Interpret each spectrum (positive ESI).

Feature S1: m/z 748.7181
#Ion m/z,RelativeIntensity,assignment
506.4939,100.0,C33H64NO2+
520.5098,38.1,
748.7161,7.2,C48H94NO4+ precursor
The ion is C48H94NO4+. Likely class: Fatty Acyls. (p = 0.96). Eluted at 16.9 min.

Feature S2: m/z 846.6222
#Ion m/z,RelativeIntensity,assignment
661.6133,100.0,C43H81O4+
506.4934,9.2,C33H64NO2+
184.0735,4.5,
265.2522,3.3,
PS 40:1, C46H88NO10P, [M+H]+; phosphatidylserine by its class-specific fragments. Eluted at 17.6 min.

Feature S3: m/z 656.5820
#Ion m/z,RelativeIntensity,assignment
383.3156,100.0,C23H43O4+
551.5021,49.7,C35H67O4+
523.4720,46.4,C33H63O4+
411.3465,36.0,C25H47O4+
355.2850,30.6,
335.3129,30.1,
458.3398,25.9,
137.8678,23.8,
246.8747,21.7,
146.8940,21.7,
Lipid: TG 36:0 (C39H74O6, [M+NH4]+). Eluted at 18.1 min.

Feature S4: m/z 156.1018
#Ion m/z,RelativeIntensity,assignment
156.1021,100.0,C8H14NO2+ precursor
128.1070,21.6,C7H14NO+ (loss of CO)
83.0729,21.4,
110.0965,16.9,C7H12N+ (loss of CH2O2)
82.0651,9.8,C5H8N+ (loss of C3H6O2)
68.0494,8.1,C4H6N+ (loss of C4H8O2)
114.0662,8.0,
84.0808,7.6,C5H10N+ (loss of C3H4O2)
110.0601,4.2,C6H8NO+ (loss of C2H6O)
96.0808,3.8,C6H10N+ (loss of C2H4O2)
The ion is C8H14NO2+. (p = 1.00). Eluted at 18.1 min.

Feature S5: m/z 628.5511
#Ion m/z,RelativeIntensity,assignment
383.3156,100.0,C23H43O4+
355.2848,86.1,C21H39O4+
523.4724,57.4,C33H63O4+
411.3463,21.7,C25H47O4+
131.9664,19.4,
395.0119,18.9,
199.8183,18.8,
151.8087,18.2,
209.8911,18.0,
274.2926,17.8,
C37H74NO6+; most likely C37H70O6 as [M+NH4]+. No structure assigned. Likely class: Glycerolipids. (p = 1.00). Eluted at 18.1 min.

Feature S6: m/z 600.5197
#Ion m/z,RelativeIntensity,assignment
327.2529,100.0,C19H35O4+
355.2835,87.8,C21H39O4+
495.4414,81.8,C31H59O4+
383.3153,61.9,C23H43O4+
100.0995,36.4,
481.6805,35.2,
190.2264,34.5,
345.3601,33.4,
310.8460,30.9,
C35H70NO6+; most likely C35H66O6 as [M+NH4]+. No structure assigned. Likely class: Glycerolipids. (p = 0.93). Eluted at 18.4 min.

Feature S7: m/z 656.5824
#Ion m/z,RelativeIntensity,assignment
383.3151,100.0,C23H43O4+
551.5052,60.9,C38H65NO+•
411.3463,53.5,C25H47O4+
469.3972,27.1,
The ion is C39H78NO6+. Likely class: Glycerolipids. (p = 1.00). Eluted at 18.5 min.

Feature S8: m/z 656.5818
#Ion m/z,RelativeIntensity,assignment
383.3153,100.0,C23H43O4+
551.5053,51.7,C38H65NO+•
411.3455,31.8,C25H47O4+
257.1960,28.0,
282.0059,26.0,
128.0210,24.4,
The ion is C39H78NO6+. Likely class: Glycerolipids. (p = 1.00). Eluted at 19.0 min.

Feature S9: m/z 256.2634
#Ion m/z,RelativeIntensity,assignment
256.2634,100.0,C16H34NO+ precursor
57.0699,9.9,C4H9+
88.0755,9.9,C4H10NO+
96.0557,6.2,
183.7761,6.0,
123.1006,5.8,
C16H34NO+; most likely C16H33NO as [M+H]+. No structure assigned. (p = 0.93). Eluted at 19.0 min.
Candidates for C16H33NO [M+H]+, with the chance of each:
- 4-Dodecylmorpholine, CCCCCCCCCCCCN1CCOCC1 (0.29)
- something else (0.71)

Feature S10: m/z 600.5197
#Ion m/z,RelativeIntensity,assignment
327.2533,100.0,C19H35O4+
355.2832,97.0,C21H39O4+
383.3158,80.5,C23H43O4+
495.4391,61.4,C31H59O4+
467.4105,47.2,C32H53NO+•
255.7407,43.8,
444.3296,41.6,
77.0855,41.5,
549.9360,41.2,
192.9365,39.6,
The ion is C35H70NO6+. (p = 1.00). Eluted at 19.7 min.

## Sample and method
MS platform: Orbitrap Fusion Lumos
Study design: Bifidobacterium longum was grown for 8 hours with or without a bile salt hydrolase inhibitor (GR-7) and with cholic acid and deoxycholic acid. The study examines how inhibiting bile salt hydrolase changes the metabolome, with media and blank controls.
Method: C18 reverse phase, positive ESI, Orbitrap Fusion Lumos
Run type: blank
Data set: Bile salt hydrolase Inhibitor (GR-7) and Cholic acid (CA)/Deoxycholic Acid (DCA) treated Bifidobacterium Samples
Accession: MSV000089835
